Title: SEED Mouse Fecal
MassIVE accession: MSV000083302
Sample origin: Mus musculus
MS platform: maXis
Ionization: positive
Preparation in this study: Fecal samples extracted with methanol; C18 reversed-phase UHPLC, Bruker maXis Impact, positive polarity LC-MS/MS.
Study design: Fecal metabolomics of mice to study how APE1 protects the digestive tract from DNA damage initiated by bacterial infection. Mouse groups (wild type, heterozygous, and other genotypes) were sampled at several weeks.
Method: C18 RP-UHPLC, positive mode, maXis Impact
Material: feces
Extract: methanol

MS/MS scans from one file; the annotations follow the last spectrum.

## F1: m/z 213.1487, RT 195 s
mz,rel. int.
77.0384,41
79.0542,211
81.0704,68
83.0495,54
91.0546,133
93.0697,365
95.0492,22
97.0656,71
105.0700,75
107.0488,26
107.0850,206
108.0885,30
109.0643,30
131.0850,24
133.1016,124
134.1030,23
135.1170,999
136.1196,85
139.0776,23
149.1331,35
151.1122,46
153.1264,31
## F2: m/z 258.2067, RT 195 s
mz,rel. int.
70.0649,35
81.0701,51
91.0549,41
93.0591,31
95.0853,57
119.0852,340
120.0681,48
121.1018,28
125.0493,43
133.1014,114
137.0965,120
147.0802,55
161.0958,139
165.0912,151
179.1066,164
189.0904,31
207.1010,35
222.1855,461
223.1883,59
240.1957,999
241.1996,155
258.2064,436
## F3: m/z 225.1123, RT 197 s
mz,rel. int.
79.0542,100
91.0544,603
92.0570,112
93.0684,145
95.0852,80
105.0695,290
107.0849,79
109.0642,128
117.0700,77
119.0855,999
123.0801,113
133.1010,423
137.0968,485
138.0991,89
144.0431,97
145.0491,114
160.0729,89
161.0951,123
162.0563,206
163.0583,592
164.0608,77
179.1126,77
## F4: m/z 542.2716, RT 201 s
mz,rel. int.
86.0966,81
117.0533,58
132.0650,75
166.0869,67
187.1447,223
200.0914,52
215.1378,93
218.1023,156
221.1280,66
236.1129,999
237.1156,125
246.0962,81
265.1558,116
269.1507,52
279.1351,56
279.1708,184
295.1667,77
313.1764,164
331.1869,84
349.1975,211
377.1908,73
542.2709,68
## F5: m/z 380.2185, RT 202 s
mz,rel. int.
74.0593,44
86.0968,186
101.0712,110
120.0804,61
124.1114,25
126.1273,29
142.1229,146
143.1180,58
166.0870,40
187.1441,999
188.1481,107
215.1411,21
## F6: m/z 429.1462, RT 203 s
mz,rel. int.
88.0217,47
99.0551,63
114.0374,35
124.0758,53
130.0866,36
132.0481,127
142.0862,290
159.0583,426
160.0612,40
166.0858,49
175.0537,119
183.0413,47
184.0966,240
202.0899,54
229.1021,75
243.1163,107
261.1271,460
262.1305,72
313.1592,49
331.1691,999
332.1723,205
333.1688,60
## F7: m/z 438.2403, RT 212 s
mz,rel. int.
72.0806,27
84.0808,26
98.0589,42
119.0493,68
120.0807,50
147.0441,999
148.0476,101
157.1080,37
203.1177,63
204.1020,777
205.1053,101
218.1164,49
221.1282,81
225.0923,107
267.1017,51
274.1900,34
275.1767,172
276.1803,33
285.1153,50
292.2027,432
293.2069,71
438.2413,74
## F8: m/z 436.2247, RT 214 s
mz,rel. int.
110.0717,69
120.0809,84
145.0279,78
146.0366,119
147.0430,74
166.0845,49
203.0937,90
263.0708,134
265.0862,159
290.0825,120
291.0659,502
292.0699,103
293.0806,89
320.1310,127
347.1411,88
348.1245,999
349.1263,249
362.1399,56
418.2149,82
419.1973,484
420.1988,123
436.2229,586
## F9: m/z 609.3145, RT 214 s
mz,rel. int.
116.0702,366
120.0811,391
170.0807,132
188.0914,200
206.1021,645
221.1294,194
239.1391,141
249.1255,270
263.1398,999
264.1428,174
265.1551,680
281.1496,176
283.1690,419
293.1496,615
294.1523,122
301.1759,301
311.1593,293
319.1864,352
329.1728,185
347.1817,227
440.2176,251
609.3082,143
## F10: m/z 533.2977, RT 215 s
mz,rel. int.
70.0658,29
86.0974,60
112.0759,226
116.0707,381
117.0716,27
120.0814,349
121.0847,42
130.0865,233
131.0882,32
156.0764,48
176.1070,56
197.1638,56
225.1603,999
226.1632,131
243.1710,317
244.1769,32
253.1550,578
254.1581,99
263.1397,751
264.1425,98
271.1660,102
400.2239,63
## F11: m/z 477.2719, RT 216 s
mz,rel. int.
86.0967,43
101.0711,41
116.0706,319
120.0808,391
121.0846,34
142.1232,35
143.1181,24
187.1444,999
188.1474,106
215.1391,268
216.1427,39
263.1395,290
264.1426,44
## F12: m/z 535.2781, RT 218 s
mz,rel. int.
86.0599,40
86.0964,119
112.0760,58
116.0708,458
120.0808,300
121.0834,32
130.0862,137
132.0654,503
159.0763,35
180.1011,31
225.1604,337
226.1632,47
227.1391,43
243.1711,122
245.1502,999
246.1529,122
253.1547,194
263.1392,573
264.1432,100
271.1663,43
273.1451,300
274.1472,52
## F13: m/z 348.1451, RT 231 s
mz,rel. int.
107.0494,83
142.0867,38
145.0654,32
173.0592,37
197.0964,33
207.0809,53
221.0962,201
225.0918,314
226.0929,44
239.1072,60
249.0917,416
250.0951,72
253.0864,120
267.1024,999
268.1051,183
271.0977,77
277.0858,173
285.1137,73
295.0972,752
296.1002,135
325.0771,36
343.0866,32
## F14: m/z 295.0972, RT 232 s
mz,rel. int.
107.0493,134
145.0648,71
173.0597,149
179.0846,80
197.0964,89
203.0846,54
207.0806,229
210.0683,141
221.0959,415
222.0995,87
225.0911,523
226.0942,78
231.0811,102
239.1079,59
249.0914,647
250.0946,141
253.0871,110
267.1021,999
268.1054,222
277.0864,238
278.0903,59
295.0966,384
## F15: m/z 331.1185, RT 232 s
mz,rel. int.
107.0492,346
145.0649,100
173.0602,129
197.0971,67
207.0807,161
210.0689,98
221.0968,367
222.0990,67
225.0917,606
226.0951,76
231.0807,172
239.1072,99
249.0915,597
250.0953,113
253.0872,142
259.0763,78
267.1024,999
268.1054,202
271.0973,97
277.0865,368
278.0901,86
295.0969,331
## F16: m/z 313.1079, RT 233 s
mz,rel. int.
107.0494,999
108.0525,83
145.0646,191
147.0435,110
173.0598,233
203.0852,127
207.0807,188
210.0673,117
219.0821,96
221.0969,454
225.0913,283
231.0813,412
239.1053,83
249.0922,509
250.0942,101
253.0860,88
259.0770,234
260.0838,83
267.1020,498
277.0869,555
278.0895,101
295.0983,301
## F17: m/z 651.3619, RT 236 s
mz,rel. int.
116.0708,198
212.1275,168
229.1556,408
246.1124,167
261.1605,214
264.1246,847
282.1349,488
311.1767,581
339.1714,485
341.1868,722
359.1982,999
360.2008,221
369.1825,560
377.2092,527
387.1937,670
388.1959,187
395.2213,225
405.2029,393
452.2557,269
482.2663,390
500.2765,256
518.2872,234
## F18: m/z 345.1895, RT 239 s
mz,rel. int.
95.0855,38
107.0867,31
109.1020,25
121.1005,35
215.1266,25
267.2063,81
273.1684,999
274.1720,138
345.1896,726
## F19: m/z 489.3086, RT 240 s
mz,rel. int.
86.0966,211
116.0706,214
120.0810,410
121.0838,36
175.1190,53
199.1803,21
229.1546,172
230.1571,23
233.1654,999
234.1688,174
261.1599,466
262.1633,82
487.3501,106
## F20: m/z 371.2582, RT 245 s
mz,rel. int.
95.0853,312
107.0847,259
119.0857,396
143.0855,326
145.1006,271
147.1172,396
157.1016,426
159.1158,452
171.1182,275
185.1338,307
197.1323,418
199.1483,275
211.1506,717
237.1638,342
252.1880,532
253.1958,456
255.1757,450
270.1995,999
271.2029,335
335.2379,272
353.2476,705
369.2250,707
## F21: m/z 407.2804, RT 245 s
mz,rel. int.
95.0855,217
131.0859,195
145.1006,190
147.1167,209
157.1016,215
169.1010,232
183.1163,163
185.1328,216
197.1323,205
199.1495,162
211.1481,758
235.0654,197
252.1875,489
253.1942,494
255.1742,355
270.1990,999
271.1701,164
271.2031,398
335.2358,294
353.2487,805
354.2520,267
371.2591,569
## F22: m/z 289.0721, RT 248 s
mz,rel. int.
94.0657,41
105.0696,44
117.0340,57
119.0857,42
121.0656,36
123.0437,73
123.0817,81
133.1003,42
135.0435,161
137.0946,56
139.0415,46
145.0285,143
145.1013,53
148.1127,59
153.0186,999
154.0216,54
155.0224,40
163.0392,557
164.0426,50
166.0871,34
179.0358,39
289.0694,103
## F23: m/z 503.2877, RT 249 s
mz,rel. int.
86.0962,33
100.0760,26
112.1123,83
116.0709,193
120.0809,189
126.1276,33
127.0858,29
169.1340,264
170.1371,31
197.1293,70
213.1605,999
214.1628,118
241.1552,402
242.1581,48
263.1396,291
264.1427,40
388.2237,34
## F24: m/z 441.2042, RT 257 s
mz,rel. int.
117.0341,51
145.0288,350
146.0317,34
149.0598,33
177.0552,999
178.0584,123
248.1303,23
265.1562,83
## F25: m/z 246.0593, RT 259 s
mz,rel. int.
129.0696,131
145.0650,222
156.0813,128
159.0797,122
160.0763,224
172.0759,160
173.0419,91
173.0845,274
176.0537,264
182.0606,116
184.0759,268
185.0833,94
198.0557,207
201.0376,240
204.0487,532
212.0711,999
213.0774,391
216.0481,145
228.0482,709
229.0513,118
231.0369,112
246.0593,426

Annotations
F1 (213.1487): Ion formula C12H21O3+; adduct and structure open.
Chance of each structure for C12H20O3 [M+H]+: Dihydrojasmonic Acid, CCCCCC1C(=O)CCC1CC(=O)O 19%; none of these 81%
Peak assignments: 151.1122: C10H15O+ (C2H6O2 lost); 135.1170: C10H15+ (C2H6O3 lost); 133.1016: C10H13+ (C2H8O3 lost); 107.0850: C8H11+ (C4H10O3 lost); 105.0700: C8H9+ (C4H12O3 lost); 97.0656: C6H9O+ (C6H12O2 lost); 93.0697: C7H9+ (C5H12O3 lost); 91.0546: C7H7+ (C5H14O3 lost); 83.0495: C5H7O+ (C7H14O2 lost); 81.0704: C6H9+ (C6H12O3 lost); 79.0542: C6H7+ (C6H14O3 lost); 77.0384: C6H5+ (C6H16O3 lost)
F2 (258.2067): C14H28NO3+; most likely C14H27NO3 as [M+H]+. No structure assigned. Estimated probability 0.84.
Chance of each structure for C14H27NO3 [M+H]+: CC1NC(CCCCCCCC(=O)O)CCC1O 16%; none of these 84%
Peak assignments: 258.2064: precursor; 240.1957: C14H26NO2+ (H2O lost); 222.1855: C14H24NO+ (2 H2O lost); 137.0965: C9H13O+ (C5H15NO2 lost); 133.1014: C10H13+ (C4H15NO3 lost); 119.0852: C9H11+ (C5H17NO3 lost); 95.0853: C7H11+ (C7H17NO3 lost); 91.0549: C7H7+ (C7H21NO3 lost); 81.0701: C6H9+ (C8H19NO3 lost)
F3 (225.1123): Ion formula C12H17O4+; adduct and structure open.
Peak assignments: 161.0951: C11H13O+ (CH2O2 + H2O lost); 145.0491: C6H9O4+ (C6H8 lost); 137.0968: C9H13O+ (C3H4O3 lost); 133.1010: C10H13+ (C2H4O4 lost); 123.0801: C8H11O+ (C4H6O3 lost); 119.0855: C9H11+ (C3H6O4 lost); 117.0700: C9H9+ (C3H8O4 lost); 109.0642: C7H9O+ (C5H8O3 lost); 107.0849: C8H11+ (C4H6O4 lost); 105.0695: C8H9+ (C4H8O4 lost); 95.0852: C7H11+ (C5H6O4 lost); 93.0684: C7H9+ (C5H8O4 lost); 91.0544: C7H7+ (C5H10O4 lost); 79.0542: C6H7+ (C6H10O4 lost)
F4 (542.2716): C25H40N3O10+; most likely C25H39N3O10 as [M+H]+. No structure assigned.
Chance of each structure for C25H39N3O10 [M+H]+: CC(C)CC(NC(=O)C(NCC(=O)C(O)C(O)C(O)CO)C(C)O)C(=O)NC(Cc1ccccc1)C(=O)O (in silico) 15%; CCC(C)C(NC(=O)C(NCC(=O)C(O)C(O)C(O)CO)C(C)O)C(=O)NC(Cc1ccccc1)C(=O)O (in silico) 3%; none of these 82%
Peak assignments: 542.2709: precursor; 349.1975: C15H29N2O7+ (C10H11NO3 lost); 331.1869: C15H27N2O6+; 313.1764: C15H25N2O5+; 295.1667: C15H23N2O4+; 279.1708: C15H23N2O3+; 279.1351: C14H19N2O4+; 269.1507: C13H21N2O4+; 265.1558: C14H21N2O3+; 236.1129: C9H18NO6+; 221.1280: C12H17N2O2+; 218.1023: C9H16NO5+; 215.1378: C10H19N2O3+; 200.0914: C9H14NO4+; 187.1447: C9H19N2O2+; 166.0869: C9H12NO2+; 132.0650: C5H10NO3+; 86.0966: C5H12N+
F5 (380.2185): C19H30N3O5+; most likely C19H29N3O5 as [M+H]+. No structure assigned. Estimated probability 0.99.
Chance of each structure for C19H29N3O5 [M+H]+: Thr-Ile-Phe, CCC(C)C(NC(=O)C(N)C(C)O)C(=O)NC(Cc1ccccc1)C(=O)O 44%; Thr-Leu-Phe, CC(C)CC(NC(=O)C(N)C(C)O)C(=O)NC(Cc1ccccc1)C(=O)O 7%; none of these 49%
Peak assignments: 187.1441: C9H19N2O2+ (C10H11NO3 lost); 143.1180: C7H15N2O+; 142.1229: C8H16NO+; 120.0804: C8H10N+; 101.0712: C4H9N2O+; 86.0968: C5H12N+; 74.0593: C3H8NO+
F6 (429.1462): C15H30N2O8PS+; most likely C15H29N2O8PS as [M+H]+. No structure assigned.
Chance of each structure for C15H29N2O8PS [M+H]+: butanoyl-4'-phosphopantetheine, CCCC(=O)SCCNC(=O)CCNC(=O)C(O)C(C)(C)COP(=O)(O)O 47%; none of these 53%
Peak assignments: 331.1691: C15H27N2O4S+ (H3PO4 lost); 202.0899: C9H16NO2S+; 184.0966: C9H14NO3+; 166.0858: C9H12NO2+; 142.0862: C7H12NO2+; 132.0481: C5H10NOS+; 124.0758: C7H10NO+; 99.0551: C4H7N2O+; 88.0217: C3H6NS+
F7 (438.2403): Level 3: C25H31N3O4 | [M+H]+ | Dicoumaroyl Spermidine or isomer | O=C(C=Cc1ccc(O)cc1)NCCCCNCCCNC(=O)C=Cc1ccc(O)cc1.
Peak assignments: 292.2027: C16H26N3O2+ (C9H6O2 lost); 275.1767: C16H23N2O2+ (C9H9NO2 lost); 221.1282: C12H17N2O2+; 204.1020: C12H14NO2+; 203.1177: C12H15N2O+; 147.0441: C9H7O2+; 119.0493: C8H7O+; 72.0806: C4H10N+
F8 (436.2247): C25H30N3O4+; most likely C25H29N3O4 as [M+H]+. No structure assigned. Estimated probability 0.96.
Chance of each structure for C25H29N3O4 [M+H]+: Cadabicine, O=C1C=Cc2ccc(O)c(c2)Oc2ccc(cc2)C=CC(=O)NCCCNCCCCN1 28%; O=C1C=Cc2ccc(cc2)Oc2cc(ccc2O)C=CC(=O)NCCCNCCCCN1 (in silico) 8%; none of these 64%
Peak assignments: 436.2229: precursor; 419.1973: C25H27N2O4+ (NH3 lost); 418.2149: C25H28N3O3+ (H2O lost); 362.1399: C22H20NO4+ (C3H10N2 lost); 348.1245: C21H18NO4+ (C4H12N2 lost); 347.1411: C21H19N2O3+ (C4H11NO lost); 320.1310: C20H18NO3+ (C5H12N2O lost); 293.0806: C18H13O4+ (C7H17N3 lost); 291.0659: C18H11O4+ (C7H19N3 lost); 290.0825: C18H12NO3+ (C7H18N2O lost); 265.0862: C17H13O3+ (C8H17N3O lost); 263.0708: C17H11O3+ (C8H19N3O lost); 166.0845: C4H12N3O4+; 145.0279: C9H5O2+; 120.0809: C8H10N+; 110.0717: C5H8N3+
F9 (609.3145): C29H45N4O10+; most likely C29H44N4O10 as [M+H]+. No structure assigned. Estimated probability 0.91.
Peak assignments: 609.3082: precursor; 319.1864: C14H27N2O6+; 265.1551: C14H21N2O3+; 263.1398: C14H19N2O3+; 239.1391: C12H19N2O3+; 221.1294: C12H17N2O2+; 206.1021: C8H16NO5+; 188.0914: C8H14NO4+; 170.0807: C8H12NO3+; 120.0811: C8H10N+; 116.0702: C5H10NO2+
F10 (533.2977): C27H41N4O7+; most likely C27H40N4O7 as [M+H]+. No structure assigned.
Peak assignments: 400.2239: C22H30N3O4+ (C5H11NO3 lost); 271.1660: C13H23N2O4+; 263.1397: C14H19N2O3+; 253.1550: C13H21N2O3+; 243.1710: C12H23N2O3+; 225.1603: C12H21N2O2+; 197.1638: C11H21N2O+; 176.1070: C11H14NO+; 156.0764: C6H10N3O2+; 130.0865: C6H12NO2+; 120.0814: C8H10N+; 116.0707: C5H10NO2+; 112.0759: C6H10NO+; 86.0974: C5H12N+
F11 (477.2719): C24H37N4O6+; most likely C24H36N4O6 as [M+H]+. No structure assigned. Likely class: Polypeptides. Estimated probability 0.99.
Chance of each structure for C24H36N4O6 [M+H]+: CCC(C)C(NC(=O)C(N)C(C)O)C(=O)NC(Cc1ccccc1)C(=O)N1CCCC1C(=O)O (in silico) 13%; CC(C)CC(NC(=O)C(N)C(C)O)C(=O)NC(Cc1ccccc1)C(=O)N1CCCC1C(=O)O (in silico) 8%; none of these 79%
Peak assignments: 263.1395: C14H19N2O3+; 215.1391: C10H19N2O3+; 187.1444: C9H19N2O2+; 120.0808: C8H10N+; 116.0706: C5H10NO2+; 101.0711: C4H9N2O+; 86.0967: C5H12N+
F12 (535.2781): Ion formula C26H39N4O8+; adduct and structure open. Likely class: Polypeptides. Estimated probability 0.94.
Peak assignments: 273.1451: C12H21N2O5+; 271.1663: C13H23N2O4+; 263.1392: C14H19N2O3+; 253.1547: C13H21N2O3+; 245.1502: C11H21N2O4+; 243.1711: C12H23N2O3+; 227.1391: C11H19N2O3+; 225.1604: C12H21N2O2+; 132.0654: C5H10NO3+; 130.0862: C6H12NO2+; 120.0808: C8H10N+; 116.0708: C5H10NO2+; 112.0760: C6H10NO+; 86.0964: C5H12N+; 86.0599: C4H8NO+
F13 (348.1451): C18H22NO6+; most likely C18H18O6 as [M+NH4]+. No structure assigned.
Peak assignments: 295.0972: C18H15O4+ (2 H2O + NH3 lost); 285.1137: C17H17O4+ (CH5NO2 lost); 277.0858: C18H13O3+ (H9NO3 lost); 271.0977: C16H15O4+ (C2H7NO2 lost); 267.1024: C17H15O3+ (CH7NO3 lost); 253.0864: C16H13O3+ (C2H9NO3 lost); 249.0917: C17H13O2+ (CH9NO4 lost); 239.1072: C16H15O2+ (C2H7NO4 lost); 225.0918: C15H13O2+ (C3H9NO4 lost); 221.0962: C16H13O+ (C2H9NO5 lost); 207.0809: C15H11O+ (C3H11NO5 lost); 107.0494: C7H7O+
F14 (295.0972): Ion formula C18H15O4+; adduct and structure open.
Peak assignments: 295.0966: precursor; 277.0864: C18H13O3+ (H2O lost); 267.1021: C17H15O3+ (CO lost); 253.0871: C16H13O3+ (C2H2O lost); 249.0914: C17H13O2+ (CH2O2 lost); 239.1079: C16H15O2+ (C2O2 lost); 231.0811: C17H11O+ (CH2O2 + H2O lost); 225.0911: C15H13O2+ (C3H2O2 lost); 221.0959: C16H13O+ (C2H2O3 lost); 207.0806: C15H11O+ (C3H4O3 lost); 203.0846: C16H11+ (C2H4O4 lost); 197.0964: C14H13O+ (C4H2O3 lost); 179.0846: C14H11+ (C4H4O4 lost); 173.0597: C11H9O2+ (C7H6O2 lost); 145.0648: C10H9O+ (C8H6O3 lost); 107.0493: C7H7O+ (C11H8O3 lost)
F15 (331.1185): C18H19O6+; most likely C18H18O6 as [M+H]+. No structure assigned. Estimated probability 1.00.
Peak assignments: 295.0969: C18H15O4+ (2 H2O lost); 277.0865: C18H13O3+ (3 H2O lost); 271.0973: C16H15O4+ (C2H4O2 lost); 267.1024: C17H15O3+ (CH2O2 + H2O lost); 259.0763: C18H11O2+ (H8O4 lost); 253.0872: C16H13O3+ (C2H6O3 lost); 249.0915: C17H13O2+ (CH6O4 lost); 239.1072: C16H15O2+ (C2H4O4 lost); 231.0807: C17H11O+ (CH8O5 lost); 225.0917: C15H13O2+ (C3H6O4 lost); 221.0968: C16H13O+ (C2H6O5 lost); 207.0807: C15H11O+ (C3H8O5 lost); 197.0971: C14H13O+ (C4H6O5 lost); 173.0602: C11H9O2+ (C7H10O4 lost); 145.0649: C10H9O+ (C8H10O5 lost); 107.0492: C7H7O+
F16 (313.1079): Ion formula C18H17O5+; adduct and structure open. Estimated probability 1.00.
Peak assignments: 295.0983: C18H15O4+ (H2O lost); 277.0869: C18H13O3+ (2 H2O lost); 267.1020: C17H15O3+ (CH2O2 lost); 259.0770: C18H11O2+ (3 H2O lost); 253.0860: C16H13O3+ (C2H4O2 lost); 249.0922: C17H13O2+ (CH2O2 + H2O lost); 239.1053: C16H15O2+ (C2H2O3 lost); 231.0813: C17H11O+ (CH6O4 lost); 225.0913: C15H13O2+ (C3H4O3 lost); 221.0969: C16H13O+ (C2H4O4 lost); 219.0821: C16H11O+ (C2H6O4 lost); 207.0807: C15H11O+ (C3H6O4 lost); 203.0852: C16H11+ (C2H6O5 lost); 173.0598: C11H9O2+ (C7H8O3 lost); 147.0435: C9H7O2+ (C9H10O3 lost); 145.0646: C10H9O+ (C8H8O4 lost); 107.0494: C7H7O+
F17 (651.3619): C32H51N4O10+; most likely C32H50N4O10 as [M+H]+. No structure assigned. Likely class: Carboxylic acids and derivatives. Estimated probability 0.94.
Chance of each structure for C32H50N4O10 [M+H]+: CC(C)CC(NC(=O)C(Cc1ccccc1)NCC(=O)C(O)C(O)C(O)CO)C(=O)NC(CC(C)C)C(=O)N1CCCC1C(=O)O (in silico) 18%; none of these 82%
Peak assignments: 518.2872: C27H40N3O7+ (C5H11NO3 lost); 500.2765: C27H38N3O6+ (C5H13NO4 lost); 387.1937: C21H27N2O5+; 377.2092: C20H29N2O5+; 359.1982: C20H27N2O4+; 311.1767: C19H23N2O2+; 282.1349: C14H20NO5+; 264.1246: C14H18NO4+; 261.1605: C15H21N2O2+; 246.1124: C14H16NO3+; 229.1556: C11H21N2O3+; 212.1275: C11H18NO3+; 116.0708: C5H10NO2+
F18 (345.1895): C15H30NaO7+; most likely C15H30O7 as [M+Na]+. No structure assigned.
Chance of each structure for C15H30O7 [M+Na]+: CC(O)COC(C)COC(C)COC(C)COCCC(=O)O 22%; CC(O)COC(C)COC(C)COC(C)COC(C)C(=O)O (in silico) 12%; CCCCOCCOCCOCCOCCOCCC(=O)O 7%; none of these 59%
F19 (489.3086): C26H41N4O5+; most likely C26H40N4O5 as [M+H]+. No structure assigned. Estimated probability 1.00.
Peak assignments: 261.1599: C15H21N2O2+; 233.1654: C14H21N2O+; 229.1546: C11H21N2O3+; 175.1190: C6H15N4O2+; 120.0810: C8H10N+; 116.0706: C5H10NO2+; 86.0966: C5H12N+
F20 (371.2582): Ion formula C24H35O3+; adduct and structure open. Co-elutes with F21, which gives this ion as a fragment: possibly formed in the source.
Peak assignments: 353.2476: C24H33O2+ (H2O lost); 335.2379: C24H31O+ (2 H2O lost); 255.1757: C18H23O+ (C6H12O2 lost); 253.1958: C19H25+ (C5H10O3 lost); 237.1638: C18H21+ (C6H14O3 lost); 211.1506: C16H19+ (C8H16O3 lost); 199.1483: C15H19+ (C9H16O3 lost); 197.1323: C15H17+ (C9H18O3 lost); 185.1338: C14H17+ (C10H18O3 lost); 171.1182: C13H15+; 159.1158: C12H15+; 157.1016: C12H13+; 147.1172: C11H15+; 145.1006: C11H13+; 143.0855: C11H11+; 119.0857: C9H11+; 107.0847: C8H11+; 95.0853: C7H11+
F21 (407.2804): Ion formula C24H39O5+; adduct and structure open.
Peak assignments: 371.2591: C24H35O3+ (2 H2O lost); 353.2487: C24H33O2+ (3 H2O lost); 335.2358: C24H31O+ (H8O4 lost); 211.1481: C16H19+ (C8H20O5 lost); 199.1495: C15H19+; 197.1323: C15H17+; 185.1328: C14H17+; 183.1163: C14H15+; 169.1010: C13H13+; 157.1016: C12H13+; 147.1167: C11H15+; 145.1006: C11H13+; 131.0859: C10H11+; 95.0855: C7H11+
F22 (289.0721): Formula C15H12O6, ion [M+H]+. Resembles Eriodictyol (O=C1CC(c2ccc(O)c(O)c2)Oc2cc(O)cc(O)c21) but not peak for peak; possibly an isomer. Could also be 3-(3,4-Dihydroxyphenyl)-1-(2,4,6-trihydroxyphenyl)prop-2-en-1-one (O=C(C=Cc1ccc(O)c(O)c1)c1c(O)cc(O)cc1O).
Peak assignments: 289.0694: precursor; 179.0358: C9H7O4+ (C6H6O2 lost); 163.0392: C9H7O3+ (C6H6O3 lost); 153.0186: C7H5O4+ (C8H8O2 lost); 145.0285: C9H5O2+ (C6H8O4 lost); 135.0435: C8H7O2+ (C7H6O4 lost); 117.0340: C8H5O+ (C7H8O5 lost)
F23 (503.2877): C26H39N4O6+; most likely C26H38N4O6 as [M+H]+. No structure assigned.
Peak assignments: 263.1396: C14H19N2O3+; 241.1552: C12H21N2O3+; 213.1605: C11H21N2O2+; 197.1293: C10H17N2O2+; 169.1340: C9H17N2O+; 120.0809: C8H10N+; 116.0709: C5H10NO2+; 112.1123: C7H14N+
F24 (441.2042): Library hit: Diferuloyl putrescine; C24H28N2O6; [M+H]+; Oc1ccc(C=CC(=O)NCCCCNC(=O)C=Cc2ccc(O)c(OC)c2)cc1OC.
Peak assignments: 265.1562: C14H21N2O3+ (*NCCCCNC(=O)C=Cc1ccc(O)c(OC)c1); 248.1303: C14H18NO3+ (*CCCCNC(=O)C=Cc1ccc(O)c(OC)c1); 177.0552: C10H9O3+ feruloyl acylium; 149.0598: C9H9O2+ (*C=Cc1ccc(O)c(OC)c1); 145.0288: C9H5O2+; 117.0341: C8H5O+
F25 (246.0593): C13H12NO2S+; most likely C13H11NO2S as [M+H]+. No structure assigned. Estimated probability 0.98.
Peak assignments: 246.0593: precursor; 228.0482: C13H10NOS+ (H2O lost); 216.0481: C12H10NOS+ (CH2O lost); 212.0711: C13H10NO2+ (H2S lost); 204.0487: C11H10NOS+ (C2H2O lost); 201.0376: C12H9OS+ (CH3NO lost); 198.0557: C12H8NO2+ (CH4S lost); 184.0759: C12H10NO+ (CH2OS lost); 182.0606: C12H8NO+ (CH4OS lost); 176.0537: C10H10NS+ (C3H2O2 lost); 173.0419: C11H9S+ (C2H3NO2 lost); 172.0759: C11H10NO+ (C2H2OS lost); 160.0763: C10H10NO+ (C3H2OS lost); 159.0797: C11H11O+ (C2HNOS lost); 156.0813: C11H10N+ (C2H2O2S lost); 145.0650: C10H9O+ (C3H3NOS lost); 129.0696: C10H9+ (C3H3NO2S lost)
